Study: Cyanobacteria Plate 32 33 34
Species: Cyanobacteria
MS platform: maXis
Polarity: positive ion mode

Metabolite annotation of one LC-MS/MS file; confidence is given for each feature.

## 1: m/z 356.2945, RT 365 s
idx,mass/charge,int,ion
1,356.295,1.000,precursor
2,105.070,0.537,C8H9+
3,122.097,0.142,C8H12N+
4,148.075,0.078,C9H10NO+
5,204.143,0.069,
6,120.081,0.058,C8H10N+
7,106.074,0.053,
8,305.211,0.046,
9,95.089,0.043,
10,135.117,0.040,C10H15+
11,107.087,0.039,C8H11+
12,306.206,0.039,
13,165.092,0.038,
14,109.099,0.036,
15,151.148,0.036,C11H19+
16,133.099,0.035,
17,232.164,0.032,
18,227.128,0.031,
19,235.207,0.028,
20,217.191,0.027,
21,117.070,0.025,C9H9+
22,147.118,0.024,
23,244.173,0.023,
24,286.219,0.022,
Identity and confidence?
Likely formula C24H37NO ([M+H]+, ion C24H38NO+). Class: Fatty Acyls. Confidence 0.91.

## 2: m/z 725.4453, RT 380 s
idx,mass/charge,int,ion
1,725.445,1.000,precursor
2,612.362,0.428,
3,613.361,0.127,
4,234.108,0.094,
5,614.369,0.070,
6,375.260,0.061,
7,625.397,0.058,
8,288.155,0.050,
9,382.204,0.039,
10,376.250,0.039,
11,220.163,0.038,
12,505.264,0.038,
13,115.073,0.037,
14,347.196,0.037,
15,411.229,0.036,C24H31N2O4+
16,705.452,0.036,
17,467.298,0.032,
18,274.152,0.028,C13H21N3NaO2+
19,133.102,0.026,C10H13+
What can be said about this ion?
Likely formula C38H62N4O8 ([M+Na]+, ion C38H62N4NaO8+). Class: Peptidomimetics. Confidence 0.94.
Possible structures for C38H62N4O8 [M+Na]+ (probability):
- C#CCCCC1OC(=O)C(C(C)C)N(C)C(=O)C2CCCN2C(=O)C(C(C)CC)OC(=O)C(C(C)CC)N(C)C(=O)C(C(C)C)NC(=O)C1C (in silico), p=0.07
- C#CCCCCC1OC(=O)C(C(C)C)N(C)C(=O)C2CCCN2C(=O)C(C(C)CC)OC(=O)C(C(C)C)N(C)C(=O)C(C(C)C)NC(=O)C1C (in silico), p=0.06
- none of these, p=0.87

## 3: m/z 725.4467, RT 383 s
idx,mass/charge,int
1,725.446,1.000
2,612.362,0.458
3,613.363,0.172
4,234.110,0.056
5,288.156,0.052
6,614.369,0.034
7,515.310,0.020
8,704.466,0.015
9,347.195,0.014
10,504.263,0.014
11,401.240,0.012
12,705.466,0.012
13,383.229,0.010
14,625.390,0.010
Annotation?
Likely formula C38H62N4O8 ([M+Na]+, ion C38H62N4NaO8+). Class: Peptidomimetics. Confidence 0.98.
Possible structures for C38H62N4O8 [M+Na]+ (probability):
- C#CCCCC1OC(=O)C(C(C)C)N(C)C(=O)C2CCCN2C(=O)C(C(C)CC)OC(=O)C(C(C)CC)N(C)C(=O)C(C(C)C)NC(=O)C1C (in silico), p=0.07
- C#CCCCCC1OC(=O)C(C(C)C)N(C)C(=O)C2CCCN2C(=O)C(C(C)CC)OC(=O)C(C(C)C)N(C)C(=O)C(C(C)C)NC(=O)C1C (in silico), p=0.06
- none of these, p=0.87

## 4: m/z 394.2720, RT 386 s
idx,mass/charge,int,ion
1,394.272,1.000,precursor
2,319.225,0.508,C21H30NNa+•
3,392.283,0.165,
4,377.324,0.081,
5,289.253,0.060,C20H33O+ loss of C4H4NNaO
6,175.147,0.060,
7,391.280,0.040,
8,377.247,0.038,C24H34NaO2+ loss of NH3
Best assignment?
Ion formula C24H37NNaO2+; adduct and structure open. Another ion of the same compound would help confirm this. Confidence 0.92.

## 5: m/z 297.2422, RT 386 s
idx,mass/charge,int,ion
1,183.138,1.000,C11H19O2+ loss of C7H14O
2,251.236,0.502,C17H31O+ loss of CH2O2
3,169.158,0.143,C11H21O+ loss of C7H12O2
4,184.140,0.136,
5,279.230,0.129,C18H31O2+ loss of H2O
6,252.240,0.126,
7,109.101,0.079,C8H13+ loss of C10H20O3
8,141.127,0.062,C9H17O+ loss of C9H16O2
9,95.086,0.051,C7H11+
10,280.235,0.038,
11,261.220,0.037,
12,170.165,0.033,
13,127.077,0.023,
14,137.101,0.022,
15,93.066,0.022,
16,123.083,0.021,
17,257.244,0.021,
18,135.116,0.021,
Best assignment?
Ion formula C18H33O3+; adduct and structure open. Confidence 0.99.
